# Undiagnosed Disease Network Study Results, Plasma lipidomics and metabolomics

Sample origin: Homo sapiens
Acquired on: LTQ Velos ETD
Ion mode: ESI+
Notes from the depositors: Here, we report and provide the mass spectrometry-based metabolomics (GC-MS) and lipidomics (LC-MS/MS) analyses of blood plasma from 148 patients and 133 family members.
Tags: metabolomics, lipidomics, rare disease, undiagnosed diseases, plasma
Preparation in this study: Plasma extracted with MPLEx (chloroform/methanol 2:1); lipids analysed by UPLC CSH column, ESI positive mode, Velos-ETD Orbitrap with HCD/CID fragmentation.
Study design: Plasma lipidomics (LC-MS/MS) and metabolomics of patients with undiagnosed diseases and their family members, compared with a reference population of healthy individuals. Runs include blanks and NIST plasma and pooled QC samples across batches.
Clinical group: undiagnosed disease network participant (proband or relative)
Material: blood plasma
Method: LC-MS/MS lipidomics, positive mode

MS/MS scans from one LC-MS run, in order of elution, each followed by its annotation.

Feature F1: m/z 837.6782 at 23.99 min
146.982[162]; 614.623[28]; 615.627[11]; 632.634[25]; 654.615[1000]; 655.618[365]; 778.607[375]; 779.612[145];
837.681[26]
C47H95N2NaO6P+; most likely C47H95N2O6P as [M+Na]+. No structure assigned. Confidence 0.99.
Peak assignments: 146.982 C2H5NaO4P+; 778.607 C44H86NNaO6P+; 837.681 C47H95N2NaO6P+ precursor

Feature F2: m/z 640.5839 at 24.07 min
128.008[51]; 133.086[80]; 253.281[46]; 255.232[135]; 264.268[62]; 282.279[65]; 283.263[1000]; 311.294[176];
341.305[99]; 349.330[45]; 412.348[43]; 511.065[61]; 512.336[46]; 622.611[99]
Tentative composition C39H78NO5+.
Peak assignments: 255.232 C16H31O2+; 264.268 C18H34N+; 282.279 C18H36NO+; 283.263 C18H35O2+; 311.294 C20H39O2+; 341.305 C21H41O3+

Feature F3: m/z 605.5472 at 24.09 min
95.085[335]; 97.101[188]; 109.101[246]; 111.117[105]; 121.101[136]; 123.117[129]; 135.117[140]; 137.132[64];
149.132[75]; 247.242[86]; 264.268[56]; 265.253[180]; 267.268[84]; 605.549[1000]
Composition C39H73O4+; not identified further. Confidence 1.00.
Peak assignments: 95.085 C7H11+; 97.101 C7H13+; 109.101 C8H13+; 111.117 C8H15+; 121.101 C9H13+; 123.117 C9H15+; 135.117 C10H15+; 137.132 C10H17+; 149.132 C11H17+; 247.242 C18H31+; 265.253 C18H33O+; 267.268 C18H35O+; 605.549 C39H73O4+ precursor

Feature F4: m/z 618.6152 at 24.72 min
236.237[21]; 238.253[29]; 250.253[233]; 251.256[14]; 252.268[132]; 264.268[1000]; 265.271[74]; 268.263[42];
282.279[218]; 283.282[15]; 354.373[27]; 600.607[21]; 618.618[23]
Composition C41H80NO2+; not identified further. Confidence 1.00.
Peak assignments: 250.253 C17H32N+; 252.268 C17H34N+; 264.268 C18H34N+; 268.263 C17H34NO+; 282.279 C18H36NO+; 618.618 C41H80NO2+ precursor

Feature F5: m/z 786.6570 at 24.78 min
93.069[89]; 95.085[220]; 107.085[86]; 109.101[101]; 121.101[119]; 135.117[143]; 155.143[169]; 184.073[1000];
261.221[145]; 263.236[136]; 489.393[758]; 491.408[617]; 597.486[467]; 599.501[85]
Lipid: TG 46:5 (C49H84O6, [M+NH4]+).
Peak assignments: 93.069 C7H9+; 95.085 C7H11+; 107.085 C8H11+; 109.101 C8H13+; 121.101 C9H13+; 135.117 C10H15+; 155.143 C10H19O+; 261.221 C18H29O+; 263.236 C18H31O+; 489.393 C31H53O4+; 491.408 C31H55O4+; 597.486 C39H65O4+; 599.501 C39H67O4+

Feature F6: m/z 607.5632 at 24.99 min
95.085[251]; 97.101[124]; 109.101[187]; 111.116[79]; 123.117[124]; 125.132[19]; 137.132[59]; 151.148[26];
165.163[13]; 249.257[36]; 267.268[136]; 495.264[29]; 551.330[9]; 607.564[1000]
Composition C39H75O4+; not identified further. Confidence 1.00.
Peak assignments: 95.085 C7H11+; 97.101 C7H13+; 109.101 C8H13+; 111.116 C8H15+; 123.117 C9H15+; 125.132 C9H17+; 137.132 C10H17+; 151.148 C11H19+; 165.163 C12H21+; 249.257 C18H33+; 267.268 C18H35O+; 607.564 C39H75O4+ precursor

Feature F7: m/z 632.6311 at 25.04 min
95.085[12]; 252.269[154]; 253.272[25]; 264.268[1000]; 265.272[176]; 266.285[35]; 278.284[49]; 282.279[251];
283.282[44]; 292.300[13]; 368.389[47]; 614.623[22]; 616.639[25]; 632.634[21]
ceramide; Cer 18:1;O2/24:0; C42H83NO3; [M+H-H2O]+.
Peak assignments: 252.269 C17H34N+; 264.268 C18H34N+; 278.284 C19H36N+; 282.279 C18H36NO+; 368.389 C24H50NO+; 632.634 C42H82NO2+ precursor

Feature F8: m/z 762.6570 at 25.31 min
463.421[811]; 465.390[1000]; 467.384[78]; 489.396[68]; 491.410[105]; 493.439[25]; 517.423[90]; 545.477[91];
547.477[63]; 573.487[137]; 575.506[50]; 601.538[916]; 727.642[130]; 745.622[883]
[M+NH4]+ of TG 44:3, C47H84O6 (rule-based lipid annotation).
Peak assignments: 491.410 C31H55O4+; 517.423 C33H57O4+; 545.477 C32H65O6+; 573.487 C37H65O4+; 601.538 C36H73O6+

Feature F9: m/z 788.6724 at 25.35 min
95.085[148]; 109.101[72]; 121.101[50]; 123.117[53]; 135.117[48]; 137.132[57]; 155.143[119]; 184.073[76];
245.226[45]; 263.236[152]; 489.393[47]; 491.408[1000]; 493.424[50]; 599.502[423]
Lipid: TG 46:4 (C49H86O6, [M+NH4]+).
Peak assignments: 95.085 C7H11+; 109.101 C8H13+; 121.101 C9H13+; 123.117 C9H15+; 135.117 C10H15+; 137.132 C10H17+; 155.143 C10H19O+; 245.226 C18H29+; 263.236 C18H31O+; 489.393 C31H53O4+; 491.408 C31H55O4+; 493.424 C31H57O4+; 599.502 C39H67O4+

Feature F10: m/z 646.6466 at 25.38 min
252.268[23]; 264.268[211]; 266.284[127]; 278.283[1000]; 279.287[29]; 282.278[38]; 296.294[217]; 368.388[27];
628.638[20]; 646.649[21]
Composition C43H84NO2+; not identified further. Confidence 0.99.
Peak assignments: 264.268 C18H34N+; 266.284 C18H36N+; 278.283 C19H36N+; 296.294 C19H38NO+; 646.649 C43H84NO2+ precursor

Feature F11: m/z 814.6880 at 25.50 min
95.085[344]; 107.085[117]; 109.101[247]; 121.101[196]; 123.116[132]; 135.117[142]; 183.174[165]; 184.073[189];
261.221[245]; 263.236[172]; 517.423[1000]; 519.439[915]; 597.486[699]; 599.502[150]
Level 3: TG 48:5 | C51H88O6 | [M+NH4]+.
Peak assignments: 95.085 C7H11+; 107.085 C8H11+; 109.101 C8H13+; 121.101 C9H13+; 123.116 C9H15+; 135.117 C10H15+; 183.174 C12H23O+; 261.221 C18H29O+; 263.236 C18H31O+; 517.423 C33H57O4+; 519.439 C33H59O4+; 597.486 C39H65O4+; 599.502 C39H67O4+

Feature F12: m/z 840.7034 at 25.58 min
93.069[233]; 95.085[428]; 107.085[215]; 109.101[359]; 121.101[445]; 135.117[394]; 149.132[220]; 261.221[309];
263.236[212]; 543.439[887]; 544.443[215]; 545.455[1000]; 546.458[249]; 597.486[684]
[M+NH4]+ of TG 50:6, C53H90O6 (rule-based lipid annotation).
Peak assignments: 93.069 C7H9+; 95.085 C7H11+; 107.085 C8H11+; 109.101 C8H13+; 121.101 C9H13+; 135.117 C10H15+; 149.132 C11H17+; 261.221 C18H29O+; 263.236 C18H31O+; 543.439 C35H59O4+; 545.455 C35H61O4+; 597.486 C39H65O4+

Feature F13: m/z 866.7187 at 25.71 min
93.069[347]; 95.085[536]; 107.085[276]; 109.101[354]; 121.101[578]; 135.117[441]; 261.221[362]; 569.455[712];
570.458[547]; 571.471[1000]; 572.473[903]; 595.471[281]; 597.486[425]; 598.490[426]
Lipid: TG 52:7 (C55H92O6, [M+NH4]+).
Peak assignments: 93.069 C7H9+; 95.085 C7H11+; 107.085 C8H11+; 109.101 C8H13+; 121.101 C9H13+; 135.117 C10H15+; 261.221 C18H29O+; 569.455 C37H61O4+; 571.471 C37H63O4+; 595.471 C39H63O4+; 597.486 C39H65O4+

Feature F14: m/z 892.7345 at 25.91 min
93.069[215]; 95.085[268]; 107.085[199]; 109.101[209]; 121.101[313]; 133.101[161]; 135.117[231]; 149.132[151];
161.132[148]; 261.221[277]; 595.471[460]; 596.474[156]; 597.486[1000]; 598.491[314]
[M+NH4]+ of TG 54:8, C57H94O6 (rule-based lipid annotation).
Peak assignments: 93.069 C7H9+; 95.085 C7H11+; 107.085 C8H11+; 109.101 C8H13+; 121.101 C9H13+; 133.101 C10H13+; 135.117 C10H15+; 149.132 C11H17+; 161.132 C12H17+; 261.221 C18H29O+; 595.471 C39H63O4+; 597.486 C39H65O4+

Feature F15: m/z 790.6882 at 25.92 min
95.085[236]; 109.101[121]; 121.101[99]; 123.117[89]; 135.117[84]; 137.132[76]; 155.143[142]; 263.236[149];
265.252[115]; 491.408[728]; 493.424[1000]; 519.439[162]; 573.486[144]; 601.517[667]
Lipid: TG 46:3 (C49H88O6, [M+NH4]+).
Peak assignments: 95.085 C7H11+; 109.101 C8H13+; 121.101 C9H13+; 123.117 C9H15+; 135.117 C10H15+; 137.132 C10H17+; 155.143 C10H19O+; 263.236 C18H31O+; 265.252 C18H33O+; 491.408 C31H55O4+; 493.424 C31H57O4+; 519.439 C33H59O4+; 573.486 C37H65O4+; 601.517 C39H69O4+

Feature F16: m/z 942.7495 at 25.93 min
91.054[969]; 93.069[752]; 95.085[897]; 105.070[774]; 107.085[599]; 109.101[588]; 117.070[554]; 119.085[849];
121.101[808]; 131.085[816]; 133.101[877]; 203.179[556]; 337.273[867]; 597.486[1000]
Lipid: TG 58:11 (C61H96O6, [M+NH4]+).
Peak assignments: 91.054 C7H7+; 93.069 C7H9+; 95.085 C7H11+; 105.070 C8H9+; 107.085 C8H11+; 109.101 C8H13+; 117.070 C9H9+; 119.085 C9H11+; 121.101 C9H13+; 131.085 C10H11+; 133.101 C10H13+; 203.179 C15H23+; 337.273 C21H37O3+; 597.486 C39H65O4+

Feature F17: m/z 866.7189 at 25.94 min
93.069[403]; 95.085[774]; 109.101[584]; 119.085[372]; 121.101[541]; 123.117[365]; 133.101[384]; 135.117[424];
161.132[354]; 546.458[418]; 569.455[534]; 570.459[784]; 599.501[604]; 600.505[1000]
Lipid: TG 52:7 (C55H92O6, [M+NH4]+).
Peak assignments: 93.069 C7H9+; 95.085 C7H11+; 109.101 C8H13+; 119.085 C9H11+; 121.101 C9H13+; 123.117 C9H15+; 133.101 C10H13+; 135.117 C10H15+; 161.132 C12H17+; 569.455 C37H61O4+; 599.501 C39H67O4+

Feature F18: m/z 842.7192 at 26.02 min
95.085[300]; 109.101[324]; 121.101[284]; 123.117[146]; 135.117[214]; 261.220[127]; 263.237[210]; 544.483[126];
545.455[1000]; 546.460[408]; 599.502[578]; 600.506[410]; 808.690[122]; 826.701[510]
triacylglycerol; TG 50:5; C53H92O6; [M+NH4]+.
Peak assignments: 95.085 C7H11+; 109.101 C8H13+; 121.101 C9H13+; 123.117 C9H15+; 135.117 C10H15+; 261.220 C18H29O+; 263.237 C18H31O+; 544.483 C36H64O3+•; 545.455 C35H61O4+; 599.502 C39H67O4+; 808.690 C53H92O5+•; 826.701 C53H94O6+•

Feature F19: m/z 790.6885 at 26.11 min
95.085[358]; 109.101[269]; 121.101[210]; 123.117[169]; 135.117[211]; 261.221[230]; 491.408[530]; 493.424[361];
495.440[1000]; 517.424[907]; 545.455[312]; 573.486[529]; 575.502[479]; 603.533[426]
Lipid: TG 46:3 (C49H88O6, [M+NH4]+).
Peak assignments: 95.085 C7H11+; 109.101 C8H13+; 121.101 C9H13+; 123.117 C9H15+; 135.117 C10H15+; 261.221 C18H29O+; 491.408 C31H55O4+; 493.424 C31H57O4+; 495.440 C31H59O4+; 517.424 C33H57O4+; 545.455 C35H61O4+; 573.486 C37H65O4+; 575.502 C37H67O4+; 603.533 C39H71O4+

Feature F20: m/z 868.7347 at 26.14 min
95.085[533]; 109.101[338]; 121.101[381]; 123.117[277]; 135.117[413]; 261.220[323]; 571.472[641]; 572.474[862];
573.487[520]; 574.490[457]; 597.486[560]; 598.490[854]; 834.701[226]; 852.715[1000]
Lipid: TG 52:6 (C55H94O6, [M+NH4]+).
Peak assignments: 95.085 C7H11+; 109.101 C8H13+; 121.101 C9H13+; 123.117 C9H15+; 135.117 C10H15+; 261.220 C18H29O+; 571.472 C37H63O4+; 573.487 C37H65O4+; 597.486 C39H65O4+

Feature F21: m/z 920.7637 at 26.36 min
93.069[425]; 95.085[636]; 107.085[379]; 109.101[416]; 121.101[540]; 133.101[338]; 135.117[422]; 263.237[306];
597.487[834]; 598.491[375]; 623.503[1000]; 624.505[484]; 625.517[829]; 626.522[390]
Lipid: TG 56:8 (C59H98O6, [M+NH4]+).
Peak assignments: 93.069 C7H9+; 95.085 C7H11+; 107.085 C8H11+; 109.101 C8H13+; 121.101 C9H13+; 133.101 C10H13+; 135.117 C10H15+; 263.237 C18H31O+; 597.487 C39H65O4+; 623.503 C41H67O4+; 625.517 C41H69O4+

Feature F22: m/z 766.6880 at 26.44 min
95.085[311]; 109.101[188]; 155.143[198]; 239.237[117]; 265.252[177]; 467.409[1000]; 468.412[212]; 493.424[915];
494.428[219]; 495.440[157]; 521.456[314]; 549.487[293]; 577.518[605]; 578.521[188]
Lipid: TG 44:1 (C47H88O6, [M+NH4]+).
Peak assignments: 95.085 C7H11+; 109.101 C8H13+; 155.143 C10H19O+; 239.237 C16H31O+; 265.252 C18H33O+; 467.409 C29H55O4+; 493.424 C31H57O4+; 495.440 C31H59O4+; 521.456 C33H61O4+; 549.487 C35H65O4+; 577.518 C37H69O4+

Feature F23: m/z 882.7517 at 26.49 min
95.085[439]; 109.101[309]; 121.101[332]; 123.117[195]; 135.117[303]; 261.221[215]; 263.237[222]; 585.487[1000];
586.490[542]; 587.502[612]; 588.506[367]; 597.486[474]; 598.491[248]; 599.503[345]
triacylglycerol; TG 53:6; C56H96O6; [M+NH4]+.
Peak assignments: 95.085 C7H11+; 109.101 C8H13+; 121.101 C9H13+; 123.117 C9H15+; 135.117 C10H15+; 261.221 C18H29O+; 263.237 C18H31O+; 585.487 C38H65O4+; 587.502 C38H67O4+; 597.486 C39H65O4+; 599.503 C39H67O4+

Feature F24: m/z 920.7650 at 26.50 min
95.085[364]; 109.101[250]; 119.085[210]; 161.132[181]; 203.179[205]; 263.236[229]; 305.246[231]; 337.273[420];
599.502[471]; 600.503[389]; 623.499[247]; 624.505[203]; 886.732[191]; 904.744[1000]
Level 3: TG 56:8 | C59H98O6 | [M+NH4]+. Sum composition; the individual chains are not resolved.
Peak assignments: 95.085 C7H11+; 109.101 C8H13+; 119.085 C9H11+; 161.132 C12H17+; 203.179 C15H23+; 263.236 C18H31O+; 305.246 C20H33O2+; 337.273 C21H37O3+; 599.502 C39H67O4+

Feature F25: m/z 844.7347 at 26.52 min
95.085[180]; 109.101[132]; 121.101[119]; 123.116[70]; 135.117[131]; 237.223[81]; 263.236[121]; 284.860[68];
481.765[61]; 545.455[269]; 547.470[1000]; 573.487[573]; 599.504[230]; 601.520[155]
[M+NH4]+ of TG 50:4, C53H94O6 (rule-based lipid annotation). Only the total of carbons and double bonds is known.
Peak assignments: 95.085 C7H11+; 109.101 C8H13+; 121.101 C9H13+; 123.116 C9H15+; 135.117 C10H15+; 263.236 C18H31O+; 545.455 C35H61O4+; 547.470 C35H63O4+; 573.487 C37H65O4+

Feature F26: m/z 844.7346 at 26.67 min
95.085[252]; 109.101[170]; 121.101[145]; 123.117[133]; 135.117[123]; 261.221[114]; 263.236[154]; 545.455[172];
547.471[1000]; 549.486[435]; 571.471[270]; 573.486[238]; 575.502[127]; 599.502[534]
triacylglycerol; TG 50:4; C53H94O6; [M+NH4]+.
Peak assignments: 95.085 C7H11+; 109.101 C8H13+; 121.101 C9H13+; 123.117 C9H15+; 135.117 C10H15+; 261.221 C18H29O+; 263.236 C18H31O+; 545.455 C35H61O4+; 547.471 C35H63O4+; 549.486 C35H65O4+; 571.471 C37H63O4+; 573.486 C37H65O4+; 575.502 C37H67O4+; 599.502 C39H67O4+

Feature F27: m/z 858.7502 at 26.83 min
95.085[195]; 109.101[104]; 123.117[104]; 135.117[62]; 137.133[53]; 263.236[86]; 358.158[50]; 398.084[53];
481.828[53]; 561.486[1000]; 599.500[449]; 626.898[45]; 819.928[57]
Level 3: TG 51:4 | C54H96O6 | [M+NH4]+.
Peak assignments: 95.085 C7H11+; 109.101 C8H13+; 123.117 C9H15+; 135.117 C10H15+; 263.236 C18H31O+; 561.486 C36H65O4+; 599.500 C39H67O4+

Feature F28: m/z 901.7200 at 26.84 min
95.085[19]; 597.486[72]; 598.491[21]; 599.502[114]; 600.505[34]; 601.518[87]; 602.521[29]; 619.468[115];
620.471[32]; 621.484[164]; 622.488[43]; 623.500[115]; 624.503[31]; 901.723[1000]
C57H98NaO6+; most likely C57H98O6 as [M+Na]+. No structure assigned. Likely class: Glycerolipids. Confidence 0.98.
Peak assignments: 95.085 C7H11+; 597.486 C39H65O4+; 599.502 C39H67O4+; 601.518 C39H69O4+; 619.468 C39H64NaO4+; 901.723 C57H98NaO6+ precursor

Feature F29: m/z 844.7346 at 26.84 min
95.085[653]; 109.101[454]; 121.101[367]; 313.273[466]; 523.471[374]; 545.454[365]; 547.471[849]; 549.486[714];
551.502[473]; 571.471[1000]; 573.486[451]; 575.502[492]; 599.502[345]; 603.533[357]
Lipid: TG 50:4 (C53H94O6, [M+NH4]+).
Peak assignments: 95.085 C7H11+; 109.101 C8H13+; 121.101 C9H13+; 313.273 C19H37O3+; 523.471 C33H63O4+; 545.454 C35H61O4+; 547.471 C35H63O4+; 549.486 C35H65O4+; 551.502 C35H67O4+; 571.471 C37H63O4+; 573.486 C37H65O4+; 575.502 C37H67O4+; 599.502 C39H67O4+; 603.533 C39H71O4+

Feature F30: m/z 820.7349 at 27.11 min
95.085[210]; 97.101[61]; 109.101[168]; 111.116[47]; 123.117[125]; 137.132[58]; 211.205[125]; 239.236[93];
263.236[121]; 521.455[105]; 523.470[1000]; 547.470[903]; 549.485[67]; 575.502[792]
[M+NH4]+ of TG 48:2, C51H94O6 (rule-based lipid annotation). Sum composition; the individual chains are not resolved.
Peak assignments: 95.085 C7H11+; 97.101 C7H13+; 109.101 C8H13+; 111.116 C8H15+; 123.117 C9H15+; 137.132 C10H17+; 211.205 C14H27O+; 239.236 C16H31O+; 263.236 C18H31O+; 521.455 C33H61O4+; 523.470 C33H63O4+; 547.470 C35H63O4+; 549.485 C35H65O4+; 575.502 C37H67O4+
